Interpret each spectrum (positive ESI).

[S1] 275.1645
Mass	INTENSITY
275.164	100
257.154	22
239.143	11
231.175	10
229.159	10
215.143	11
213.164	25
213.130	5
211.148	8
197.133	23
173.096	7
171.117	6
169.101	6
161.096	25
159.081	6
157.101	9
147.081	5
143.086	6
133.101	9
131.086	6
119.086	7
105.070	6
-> Ion formula C17H23O3+; adduct and structure open. (p = 1.00). Observed at 7.7 min.
Peaks:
- 275.164 = precursor
- 257.154 = C17H21O2+ (loss of H2O)
- 239.143 = C17H19O+ (loss of 2 H2O)
- 231.175 = C16H23O+ (loss of CO2)
- 229.159 = C16H21O+ (loss of CH2O2)
- 215.143 = C15H19O+ (loss of C2H4O2)
- 213.164 = C16H21+ (loss of CH2O3)
- 211.148 = C16H19+ (loss of CH2O2 + H2O)
- 197.133 = C15H17+ (loss of C2H6O3)
- 173.096 = C12H13O+
- 171.117 = C13H15+
- 169.101 = C13H13+
- 161.096 = C11H13O+
- 159.081 = C11H11O+
- 157.101 = C12H13+
- 147.081 = C10H11O+
- 143.086 = C11H11+
- 133.101 = C10H13+
- 131.086 = C10H11+
- 119.086 = C9H11+
- 105.070 = C8H9+

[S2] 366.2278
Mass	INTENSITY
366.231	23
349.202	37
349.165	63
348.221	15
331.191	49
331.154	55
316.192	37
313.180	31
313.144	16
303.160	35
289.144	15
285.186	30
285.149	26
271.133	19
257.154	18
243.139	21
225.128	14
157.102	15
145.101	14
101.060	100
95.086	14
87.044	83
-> Ion formula C20H32NO5+; adduct and structure open. (p = 1.00). Observed at 7.7 min.
Peaks:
- 366.231 = precursor
- 349.202 = C20H29O5+ (loss of NH3)
- 331.191 = C20H27O4+ (loss of H2O + NH3)
- 316.192 = C19H26NO3+ (loss of CH6O2)
- 313.180 = C20H25O3+ (loss of 2 H2O + NH3)
- 303.160 = C18H23O4+ (loss of C2H9NO)
- 289.144 = C17H21O4+ (loss of C3H11NO)
- 285.186 = C19H25O2+ (loss of CH7NO3)
- 285.149 = C18H21O3+ (loss of C2H11NO2)
- 271.133 = C17H19O3+ (loss of C3H13NO2)
- 257.154 = C17H21O2+
- 157.102 = C12H13+
- 145.101 = C11H13+
- 101.060 = C5H9O2+
- 95.086 = C7H11+
- 87.044 = C4H7O2+

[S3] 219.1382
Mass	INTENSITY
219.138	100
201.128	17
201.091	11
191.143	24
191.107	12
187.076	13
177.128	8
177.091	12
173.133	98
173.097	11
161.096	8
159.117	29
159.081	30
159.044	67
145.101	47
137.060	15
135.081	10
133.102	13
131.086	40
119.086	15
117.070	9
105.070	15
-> Ion formula C14H19O2+; adduct and structure open. (p = 1.00). Observed at 7.5 min.
Peaks:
- 219.138 = precursor
- 201.128 = C14H17O+ (loss of H2O)
- 191.143 = C13H19O+ (loss of CO)
- 191.107 = C12H15O2+ (loss of C2H4)
- 177.128 = C12H17O+ (loss of C2H2O)
- 177.091 = C11H13O2+ (loss of C3H6)
- 173.133 = C13H17+ (loss of CH2O2)
- 173.097 = C12H13O+ (loss of C2H6O)
- 161.096 = C11H13O+ (loss of C3H6O)
- 159.117 = C12H15+ (loss of C2H4O2)
- 159.081 = C11H11O+ (loss of C3H8O)
- 145.101 = C11H13+ (loss of C3H6O2)
- 137.060 = C8H9O2+ (loss of C6H10)
- 135.081 = C9H11O+ (loss of C5H8O)
- 133.102 = C10H13+ (loss of C4H6O2)
- 131.086 = C10H11+ (loss of C4H8O2)
- 119.086 = C9H11+
- 117.070 = C9H9+
- 105.070 = C8H9+

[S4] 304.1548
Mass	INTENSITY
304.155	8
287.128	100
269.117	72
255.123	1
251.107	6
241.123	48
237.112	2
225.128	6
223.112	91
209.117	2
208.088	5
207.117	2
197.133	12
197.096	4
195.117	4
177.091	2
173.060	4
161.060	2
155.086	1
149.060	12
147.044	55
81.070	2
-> C17H22NO4+; most likely C17H18O4 as [M+NH4]+. No structure assigned. (p = 0.96). Observed at 7.8 min.
Peaks:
- 304.155 = precursor
- 287.128 = C17H19O4+ (loss of NH3)
- 269.117 = C17H17O3+ (loss of H2O + NH3)
- 251.107 = C17H15O2+ (loss of 2 H2O + NH3)
- 241.123 = C16H17O2+ (loss of CH5NO2)
- 225.128 = C16H17O+ (loss of CH5NO3)
- 223.112 = C16H15O+ (loss of CH7NO3)
- 197.133 = C15H17+
- 197.096 = C14H13O+
- 195.117 = C15H15+
- 173.060 = C11H9O2+
- 149.060 = C9H9O2+
- 147.044 = C9H7O2+

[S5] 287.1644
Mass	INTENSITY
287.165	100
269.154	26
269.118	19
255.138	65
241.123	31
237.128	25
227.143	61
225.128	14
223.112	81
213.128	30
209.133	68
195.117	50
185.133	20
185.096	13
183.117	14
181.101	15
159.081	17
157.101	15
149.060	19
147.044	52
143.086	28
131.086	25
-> Ion formula C18H23O3+; adduct and structure open. (p = 1.00). Observed at 7.5 min.
Peaks:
- 287.165 = precursor
- 269.154 = C18H21O2+ (loss of H2O)
- 255.138 = C17H19O2+ (loss of CH4O)
- 241.123 = C16H17O2+ (loss of C2H6O)
- 237.128 = C17H17O+ (loss of CH6O2)
- 227.143 = C16H19O+ (loss of C2H4O2)
- 225.128 = C16H17O+ (loss of C2H6O2)
- 223.112 = C16H15O+ (loss of C2H8O2)
- 213.128 = C15H17O+ (loss of C3H6O2)
- 209.133 = C16H17+ (loss of C2H6O3)
- 195.117 = C15H15+ (loss of C3H8O3)
- 185.133 = C14H17+
- 185.096 = C13H13O+
- 183.117 = C14H15+
- 181.101 = C14H13+
- 159.081 = C11H11O+
- 157.101 = C12H13+
- 149.060 = C9H9O2+
- 147.044 = C9H7O2+
- 143.086 = C11H11+
- 131.086 = C10H11+

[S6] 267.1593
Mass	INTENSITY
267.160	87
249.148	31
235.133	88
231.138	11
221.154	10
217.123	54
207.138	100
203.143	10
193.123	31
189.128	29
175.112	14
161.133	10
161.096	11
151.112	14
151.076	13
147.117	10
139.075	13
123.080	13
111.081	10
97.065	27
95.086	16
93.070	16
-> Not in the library, but it fragments like Methyl jasmonate (CCC=CCC1C(=O)CCC1CC(=O)OC) offset by +42.0106 = +C2H2O. Formula C15H22O4, [M+H]+. The scaffold is a hypothesis. Observed at 7.9 min.
Peaks:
- 267.160 = precursor
- 249.148 = C15H21O3+ (loss of H2O)
- 235.133 = C14H19O3+ (loss of CH4O)
- 231.138 = C15H19O2+ (loss of 2 H2O)
- 217.123 = C14H17O2+ (loss of CH6O2)
- 207.138 = C13H19O2+ (loss of C2H4O2)
- 203.143 = C14H19O+ (loss of CH2O2 + H2O)
- 193.123 = C12H17O2+ (loss of C3H6O2)
- 189.128 = C13H17O+ (loss of C2H6O3)
- 175.112 = C12H15O+ (loss of C3H8O3)
- 161.133 = C12H17+
- 161.096 = C11H13O+
- 151.112 = C10H15O+
- 151.076 = C9H11O2+
- 147.117 = C11H15+
- 139.075 = C8H11O2+
- 123.080 = C8H11O+
- 111.081 = C7H11O+
- 97.065 = C6H9O+
- 95.086 = C7H11+
- 93.070 = C7H9+

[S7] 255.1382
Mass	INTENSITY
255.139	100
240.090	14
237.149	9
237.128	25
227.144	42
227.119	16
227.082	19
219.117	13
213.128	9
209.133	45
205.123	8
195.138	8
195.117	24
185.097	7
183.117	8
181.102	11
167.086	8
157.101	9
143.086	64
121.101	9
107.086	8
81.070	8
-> Ion formula C17H19O2+; adduct and structure open. (p = 1.00). Observed at 7.6 min.
Peaks:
- 255.139 = precursor
- 237.128 = C17H17O+ (loss of H2O)
- 227.144 = C16H19O+ (loss of CO)
- 219.117 = C17H15+ (loss of 2 H2O)
- 213.128 = C15H17O+ (loss of C2H2O)
- 209.133 = C16H17+ (loss of CH2O2)
- 205.123 = C13H17O2+ (loss of C4H2)
- 195.117 = C15H15+ (loss of C2H4O2)
- 185.097 = C13H13O+ (loss of C4H6O)
- 183.117 = C14H15+ (loss of C3H4O2)
- 181.102 = C14H13+ (loss of C3H6O2)
- 167.086 = C13H11+ (loss of C4H8O2)
- 157.101 = C12H13+ (loss of C5H6O2)
- 143.086 = C11H11+
- 121.101 = C9H13+
- 107.086 = C8H11+
- 81.070 = C6H9+

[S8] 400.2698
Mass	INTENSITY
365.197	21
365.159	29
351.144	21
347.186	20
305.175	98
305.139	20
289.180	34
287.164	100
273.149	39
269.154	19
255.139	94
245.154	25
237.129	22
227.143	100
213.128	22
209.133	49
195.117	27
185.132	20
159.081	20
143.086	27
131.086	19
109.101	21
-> C21H38NO6+; most likely C21H34O6 as [M+NH4]+. No structure assigned. (p = 0.96). Observed at 7.6 min.
Peaks:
- 305.175 = C18H25O4+ (loss of C3H13NO2)
- 289.180 = C18H25O3+
- 287.164 = C18H23O3+
- 269.154 = C18H21O2+
- 213.128 = C15H17O+
- 209.133 = C16H17+
- 195.117 = C15H15+
- 185.132 = C14H17+
- 159.081 = C11H11O+
- 143.086 = C11H11+
- 131.086 = C10H11+
- 109.101 = C8H13+

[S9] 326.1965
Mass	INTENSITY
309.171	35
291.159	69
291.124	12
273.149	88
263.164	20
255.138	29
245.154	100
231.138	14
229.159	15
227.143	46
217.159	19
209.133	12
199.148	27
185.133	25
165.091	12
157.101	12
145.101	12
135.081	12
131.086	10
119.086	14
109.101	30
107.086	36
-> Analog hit: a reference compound | C=C1C(=O)OC2C1CCC(C)C1(CCC(=O)O1)C2(C)O | [M+NH4]+ | delta +28.0313 | +C2H4. Ion C17H28NO5+, neutral C17H24O5. The link is tentative. Observed at 7.3 min.
Peaks:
- 309.171 = C17H25O5+ (loss of NH3)
- 291.159 = C17H23O4+ (loss of H2O + NH3)
- 273.149 = C17H21O3+ (loss of 2 H2O + NH3)
- 263.164 = C16H23O3+ (loss of CH5NO2)
- 255.138 = C17H19O2+ (loss of H9NO3)
- 245.154 = C16H21O2+ (loss of CH7NO3)
- 231.138 = C15H19O2+ (loss of C2H9NO3)
- 229.159 = C16H21O+ (loss of CH7NO4)
- 227.143 = C16H19O+ (loss of CH9NO4)
- 217.159 = C15H21O+
- 209.133 = C16H17+
- 199.148 = C15H19+
- 185.133 = C14H17+
- 165.091 = C10H13O2+
- 157.101 = C12H13+
- 145.101 = C11H13+
- 135.081 = C9H11O+
- 131.086 = C10H11+
- 119.086 = C9H11+

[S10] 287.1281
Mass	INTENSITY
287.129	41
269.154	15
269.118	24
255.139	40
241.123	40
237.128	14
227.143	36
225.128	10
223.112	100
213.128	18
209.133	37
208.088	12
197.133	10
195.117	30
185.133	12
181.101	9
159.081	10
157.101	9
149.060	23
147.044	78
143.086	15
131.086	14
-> Ion formula C17H19O4+; adduct and structure open. (p = 1.00). Observed at 7.6 min.
Peaks:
- 287.129 = precursor
- 269.118 = C17H17O3+ (loss of H2O)
- 241.123 = C16H17O2+ (loss of CH2O2)
- 225.128 = C16H17O+ (loss of CH2O3)
- 223.112 = C16H15O+ (loss of CH2O2 + H2O)
- 213.128 = C15H17O+ (loss of C2H2O3)
- 209.133 = C16H17+ (loss of CH2O4)
- 208.088 = C15H12O+•
- 197.133 = C15H17+ (loss of C2H2O4)
- 195.117 = C15H15+ (loss of C2H4O4)
- 185.133 = C14H17+
- 181.101 = C14H13+
- 159.081 = C11H11O+
- 157.101 = C12H13+
- 149.060 = C9H9O2+
- 147.044 = C9H7O2+
- 143.086 = C11H11+
- 131.086 = C10H11+

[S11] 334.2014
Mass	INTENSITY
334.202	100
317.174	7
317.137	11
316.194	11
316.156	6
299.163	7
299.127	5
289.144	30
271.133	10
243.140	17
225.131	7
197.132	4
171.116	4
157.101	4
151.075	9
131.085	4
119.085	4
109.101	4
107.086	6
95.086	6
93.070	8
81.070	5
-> Ion formula C19H28NO4+; adduct and structure open. (p = 0.99). Observed at 7.9 min.
Peaks:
- 334.202 = precursor
- 289.144 = C17H21O4+ (loss of C2H7N)
- 271.133 = C17H19O3+ (loss of C2H9NO)
- 171.116 = C13H15+
- 157.101 = C12H13+
- 151.075 = C9H11O2+
- 131.085 = C10H11+
- 119.085 = C9H11+
- 109.101 = C8H13+
- 107.086 = C8H11+
- 95.086 = C7H11+
- 93.070 = C7H9+
- 81.070 = C6H9+

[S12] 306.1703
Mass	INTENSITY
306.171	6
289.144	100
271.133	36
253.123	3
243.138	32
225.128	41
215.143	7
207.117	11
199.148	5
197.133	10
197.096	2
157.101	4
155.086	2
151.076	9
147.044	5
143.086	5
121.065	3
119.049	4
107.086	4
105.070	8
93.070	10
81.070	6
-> Level 3: related to the [M+NH4]+ ion of 11a-Hydroxy-4,4,9-trimethyl-9-vinyl-1,2,3,4,9,10,11,11a-octahydrodibenzo[c,e]oxepine-5,7-dione, C=CC1(C)C=C2C(=O)OC(=O)C3=C(CCCC3(C)C)C2(O)CC1, with -C2H4 (-28.0313 Da). Ion C17H24NO4+, neutral C17H20O4. Treat the relationship as a lead only. Observed at 7.4 min.
Peaks:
- 306.171 = precursor
- 289.144 = C17H21O4+ (loss of NH3)
- 271.133 = C17H19O3+ (loss of H2O + NH3)
- 253.123 = C17H17O2+ (loss of 2 H2O + NH3)
- 243.138 = C16H19O2+ (loss of CH5NO2)
- 225.128 = C16H17O+ (loss of CH7NO3)
- 207.117 = C16H15+ (loss of CH9NO4)
- 197.133 = C15H17+
- 197.096 = C14H13O+
- 157.101 = C12H13+
- 155.086 = C12H11+
- 143.086 = C11H11+
- 107.086 = C8H11+
- 105.070 = C8H9+
- 93.070 = C7H9+

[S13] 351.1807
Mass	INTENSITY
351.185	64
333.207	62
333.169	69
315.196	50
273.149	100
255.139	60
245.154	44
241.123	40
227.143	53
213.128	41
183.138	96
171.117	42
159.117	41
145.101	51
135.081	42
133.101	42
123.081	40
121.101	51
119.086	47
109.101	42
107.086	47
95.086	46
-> Not annotated. Observed at 7.8 min.

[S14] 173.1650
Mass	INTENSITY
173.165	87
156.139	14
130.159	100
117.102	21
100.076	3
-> C9H21N2O+; most likely C9H20N2O as [M+H]+. No structure assigned. Class: Organic carbonic acids and derivatives. (p = 0.99). Observed at 7.3 min.
Ranked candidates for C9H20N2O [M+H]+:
- 1,1-dibutylurea, CCCCN(CCCC)C(N)=O, p=46%
- none of these, p=54%
Peaks:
- 173.165 = precursor
- 156.139 = C9H18NO+ (loss of NH3)
- 130.159 = C8H20N+ (loss of HNCO)
- 117.102 = C5H13N2O+ (loss of C4H8)

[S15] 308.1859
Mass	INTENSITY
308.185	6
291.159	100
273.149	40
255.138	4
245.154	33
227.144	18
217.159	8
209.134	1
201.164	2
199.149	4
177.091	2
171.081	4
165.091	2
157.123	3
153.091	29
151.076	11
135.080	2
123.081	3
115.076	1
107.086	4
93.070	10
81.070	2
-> C17H26NO4+; most likely C17H22O4 as [M+NH4]+. No structure assigned. (p = 0.99). Observed at 7.5 min.
Peaks:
- 308.185 = precursor
- 291.159 = C17H23O4+ (loss of NH3)
- 273.149 = C17H21O3+ (loss of H2O + NH3)
- 255.138 = C17H19O2+ (loss of 2 H2O + NH3)
- 245.154 = C16H21O2+ (loss of CH5NO2)
- 227.144 = C16H19O+ (loss of CH7NO3)
- 217.159 = C15H21O+ (loss of C2H5NO3)
- 153.091 = C9H13O2+
- 151.076 = C9H11O2+
- 93.070 = C7H9+

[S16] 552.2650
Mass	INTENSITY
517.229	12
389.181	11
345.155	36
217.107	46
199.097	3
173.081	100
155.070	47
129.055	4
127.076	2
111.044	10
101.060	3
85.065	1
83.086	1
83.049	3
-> C24H42NO13+; most likely C24H38O13 as [M+NH4]+. No structure assigned. Class: Carboxylic acids and derivatives. (p = 0.98). Observed at 7.4 min.
Ranked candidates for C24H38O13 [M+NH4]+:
- O=C(O)CCCCC(=O)OCCOC(=O)CCCCC(=O)OCCOC(=O)CCCCC(=O)OCCO (in silico), p=8%
- O=C(O)CCCCC(=O)OCCOCCOC(=O)CCCCC(=O)OCCOC(=O)CCCCC(=O)O (in silico), p=3%
- none of these, p=89%
Peaks:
- 517.229 = C24H37O12+ (loss of H2O + NH3)
- 389.181 = C18H29O9+
- 345.155 = C16H25O8+
- 217.107 = C10H17O5+
- 173.081 = C8H13O4+
- 155.070 = C8H11O3+
- 111.044 = C6H7O2+

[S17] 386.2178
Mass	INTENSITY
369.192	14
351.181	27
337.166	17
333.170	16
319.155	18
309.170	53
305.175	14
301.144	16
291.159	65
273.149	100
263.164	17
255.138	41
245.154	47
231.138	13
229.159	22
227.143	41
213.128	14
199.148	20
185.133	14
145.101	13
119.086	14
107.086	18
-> C19H32NO7+; most likely C19H28O7 as [M+NH4]+. No structure assigned. (p = 0.98). Observed at 7.4 min.
Peaks:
- 369.192 = C19H29O7+ (loss of NH3)
- 351.181 = C19H27O6+ (loss of H2O + NH3)
- 337.166 = C18H25O6+ (loss of CH7NO)
- 333.170 = C19H25O5+ (loss of 2 H2O + NH3)
- 319.155 = C18H23O5+ (loss of CH9NO2)
- 309.170 = C17H25O5+ (loss of C2H7NO2)
- 305.175 = C18H25O4+ (loss of CH7NO3)
- 301.144 = C18H21O4+ (loss of CH11NO3)
- 291.159 = C17H23O4+ (loss of C2H9NO3)
- 273.149 = C17H21O3+
- 263.164 = C16H23O3+
- 255.138 = C17H19O2+
- 245.154 = C16H21O2+
- 229.159 = C16H21O+
- 227.143 = C16H19O+
- 199.148 = C15H19+
- 185.133 = C14H17+
- 145.101 = C11H13+
- 119.086 = C9H11+
- 107.086 = C8H11+

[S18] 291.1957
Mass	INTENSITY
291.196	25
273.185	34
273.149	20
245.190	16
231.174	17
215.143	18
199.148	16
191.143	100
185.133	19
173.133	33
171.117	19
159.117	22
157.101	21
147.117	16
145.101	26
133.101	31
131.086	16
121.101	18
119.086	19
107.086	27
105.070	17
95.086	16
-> Ion formula C18H27O3+; adduct and structure open. (p = 1.00). Observed at 7.2 min.
Peaks:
- 291.196 = precursor
- 273.185 = C18H25O2+ (loss of H2O)
- 245.190 = C17H25O+ (loss of CH2O2)
- 231.174 = C16H23O+ (loss of C2H4O2)
- 215.143 = C15H19O+ (loss of C3H8O2)
- 199.148 = C15H19+ (loss of C3H8O3)
- 191.143 = C13H19O+
- 185.133 = C14H17+
- 173.133 = C13H17+
- 171.117 = C13H15+
- 159.117 = C12H15+
- 157.101 = C12H13+
- 147.117 = C11H15+
- 145.101 = C11H13+
- 133.101 = C10H13+
- 131.086 = C10H11+
- 121.101 = C9H13+
- 119.086 = C9H11+
- 107.086 = C8H11+
- 105.070 = C8H9+
- 95.086 = C7H11+

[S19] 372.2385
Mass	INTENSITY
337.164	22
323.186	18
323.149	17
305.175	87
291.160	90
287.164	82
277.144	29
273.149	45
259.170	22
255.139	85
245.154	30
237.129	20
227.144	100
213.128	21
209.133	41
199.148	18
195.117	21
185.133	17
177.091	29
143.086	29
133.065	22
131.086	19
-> C19H34NO6+; most likely C19H30O6 as [M+NH4]+. No structure assigned. (p = 0.94). Observed at 7.6 min.
Peaks:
- 323.186 = C18H27O5+ (loss of CH7NO)
- 305.175 = C18H25O4+ (loss of CH9NO2)
- 291.160 = C17H23O4+ (loss of C2H11NO2)
- 287.164 = C18H23O3+ (loss of CH11NO3)
- 277.144 = C16H21O4+ (loss of C3H13NO2)
- 273.149 = C17H21O3+ (loss of C2H13NO3)
- 259.170 = C17H23O2+
- 255.139 = C17H19O2+
- 245.154 = C16H21O2+
- 227.144 = C16H19O+
- 209.133 = C16H17+
- 199.148 = C15H19+
- 195.117 = C15H15+
- 185.133 = C14H17+
- 177.091 = C11H13O2+
- 143.086 = C11H11+
- 133.065 = C9H9O+
- 131.086 = C10H11+

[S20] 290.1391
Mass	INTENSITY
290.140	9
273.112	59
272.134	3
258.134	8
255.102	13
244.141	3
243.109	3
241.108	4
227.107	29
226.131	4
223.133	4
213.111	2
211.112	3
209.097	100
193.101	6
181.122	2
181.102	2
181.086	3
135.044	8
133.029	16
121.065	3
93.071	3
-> C16H20NO4+; most likely C16H16O4 as [M+NH4]+. No structure assigned. (p = 0.88). Observed at 7.4 min.
Peaks:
- 290.140 = precursor
- 273.112 = C16H17O4+ (loss of NH3)
- 255.102 = C16H15O3+ (loss of H2O + NH3)
- 227.107 = C15H15O2+ (loss of CH5NO2)
- 223.133 = C13H19O3+ (loss of C3HNO)
- 209.097 = C15H13O+ (loss of CH7NO3)
- 193.101 = C15H13+ (loss of CH7NO4)
- 135.044 = C8H7O2+
- 133.029 = C8H5O2+

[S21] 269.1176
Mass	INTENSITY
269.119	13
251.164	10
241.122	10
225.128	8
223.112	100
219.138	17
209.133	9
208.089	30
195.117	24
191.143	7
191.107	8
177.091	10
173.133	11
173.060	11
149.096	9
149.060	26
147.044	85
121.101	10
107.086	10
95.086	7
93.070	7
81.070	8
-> Ion formula C17H17O3+; adduct and structure open. (p = 1.00). Observed at 7.6 min.
Peaks:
- 269.119 = precursor
- 241.122 = C16H17O2+ (loss of CO)
- 225.128 = C16H17O+ (loss of CO2)
- 223.112 = C16H15O+ (loss of CH2O2)
- 208.089 = C15H12O+•
- 195.117 = C15H15+ (loss of C2H2O3)
- 177.091 = C11H13O2+ (loss of C6H4O)
- 173.060 = C11H9O2+ (loss of C6H8O)
- 149.096 = C10H13O+
- 149.060 = C9H9O2+
- 147.044 = C9H7O2+
- 121.101 = C9H13+
- 107.086 = C8H11+
- 95.086 = C7H11+
- 93.070 = C7H9+
- 81.070 = C6H9+

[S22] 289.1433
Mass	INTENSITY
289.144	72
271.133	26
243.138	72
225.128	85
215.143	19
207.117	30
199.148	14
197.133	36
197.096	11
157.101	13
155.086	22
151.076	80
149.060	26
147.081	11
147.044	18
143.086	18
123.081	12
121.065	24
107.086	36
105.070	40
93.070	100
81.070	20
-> Ion formula C17H21O4+; adduct and structure open. (p = 1.00). Observed at 7.9 min.
Peaks:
- 289.144 = precursor
- 271.133 = C17H19O3+ (loss of H2O)
- 243.138 = C16H19O2+ (loss of CH2O2)
- 225.128 = C16H17O+ (loss of CH2O2 + H2O)
- 215.143 = C15H19O+ (loss of C2H2O3)
- 207.117 = C16H15+ (loss of CH6O4)
- 199.148 = C15H19+ (loss of C2H2O4)
- 197.133 = C15H17+ (loss of C2H4O4)
- 197.096 = C14H13O+ (loss of C3H8O3)
- 157.101 = C12H13+
- 155.086 = C12H11+
- 151.076 = C9H11O2+
- 149.060 = C9H9O2+
- 147.081 = C10H11O+
- 147.044 = C9H7O2+
- 143.086 = C11H11+
- 123.081 = C8H11O+
- 121.065 = C8H9O+
- 107.086 = C8H11+
- 105.070 = C8H9+
- 93.070 = C7H9+
- 81.070 = C6H9+

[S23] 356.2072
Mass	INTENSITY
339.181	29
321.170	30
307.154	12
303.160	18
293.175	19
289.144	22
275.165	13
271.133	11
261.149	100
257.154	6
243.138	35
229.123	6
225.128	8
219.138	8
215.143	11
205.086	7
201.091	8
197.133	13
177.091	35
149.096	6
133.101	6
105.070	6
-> C18H30NO6+; most likely C18H26O6 as [M+NH4]+. No structure assigned. (p = 0.98). Observed at 7.8 min.
Peaks:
- 339.181 = C18H27O6+ (loss of NH3)
- 321.170 = C18H25O5+ (loss of H2O + NH3)
- 307.154 = C17H23O5+ (loss of CH7NO)
- 303.160 = C18H23O4+ (loss of 2 H2O + NH3)
- 293.175 = C17H25O4+ (loss of CH5NO2)
- 289.144 = C17H21O4+ (loss of CH9NO2)
- 275.165 = C17H23O3+ (loss of CH7NO3)
- 271.133 = C17H19O3+ (loss of CH11NO3)
- 261.149 = C16H21O3+ (loss of C2H9NO3)
- 257.154 = C17H21O2+ (loss of CH9NO4)
- 243.138 = C16H19O2+
- 229.123 = C15H17O2+
- 225.128 = C16H17O+
- 219.138 = C14H19O2+
- 215.143 = C15H19O+
- 197.133 = C15H17+
- 177.091 = C11H13O2+
- 149.096 = C10H13O+
- 133.101 = C10H13+
- 105.070 = C8H9+

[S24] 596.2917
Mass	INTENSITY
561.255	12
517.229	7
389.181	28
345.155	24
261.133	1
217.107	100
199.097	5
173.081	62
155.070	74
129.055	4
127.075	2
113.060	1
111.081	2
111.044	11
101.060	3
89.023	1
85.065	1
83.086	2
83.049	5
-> C26H46NO14+; most likely C26H42O14 as [M+NH4]+. No structure assigned. (p = 0.90). Observed at 7.4 min.
Ranked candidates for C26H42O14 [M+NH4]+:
- O=C(O)CCCCC(=O)OCCOCCOC(=O)CCCCC(=O)OCCOCCOC(=O)CCCCC(=O)O (in silico), p=19%
- none of these, p=81%
Peaks:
- 561.255 = C26H41O13+ (loss of H2O + NH3)
- 517.229 = C24H37O12+ (loss of C2H9NO2)
- 389.181 = C18H29O9+
- 345.155 = C16H25O8+
- 217.107 = C10H17O5+
- 199.097 = C10H15O4+
- 173.081 = C8H13O4+
- 155.070 = C8H11O3+
- 111.044 = C6H7O2+
- 83.049 = C5H7O+

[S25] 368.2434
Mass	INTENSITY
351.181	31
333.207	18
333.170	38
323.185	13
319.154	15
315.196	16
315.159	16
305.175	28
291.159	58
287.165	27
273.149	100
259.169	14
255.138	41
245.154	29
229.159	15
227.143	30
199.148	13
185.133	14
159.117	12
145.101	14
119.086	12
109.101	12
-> C20H34NO5+; most likely C20H30O5 as [M+NH4]+. No structure assigned. (p = 0.99). Observed at 8.1 min.
Peaks:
- 333.207 = C20H29O4+ (loss of H2O + NH3)
- 323.185 = C18H27O5+ (loss of C2H7N)
- 315.196 = C20H27O3+ (loss of 2 H2O + NH3)
- 305.175 = C18H25O4+ (loss of C2H9NO)
- 291.159 = C17H23O4+ (loss of C3H11NO)
- 287.165 = C18H23O3+ (loss of C2H11NO2)
- 273.149 = C17H21O3+ (loss of C3H13NO2)
- 259.169 = C17H23O2+
- 255.138 = C17H19O2+
- 199.148 = C15H19+
- 185.133 = C14H17+
- 159.117 = C12H15+
- 145.101 = C11H13+
- 119.086 = C9H11+
- 109.101 = C8H13+

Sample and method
Source given for the study: environmental samples
MS platform: Q Exactive
Study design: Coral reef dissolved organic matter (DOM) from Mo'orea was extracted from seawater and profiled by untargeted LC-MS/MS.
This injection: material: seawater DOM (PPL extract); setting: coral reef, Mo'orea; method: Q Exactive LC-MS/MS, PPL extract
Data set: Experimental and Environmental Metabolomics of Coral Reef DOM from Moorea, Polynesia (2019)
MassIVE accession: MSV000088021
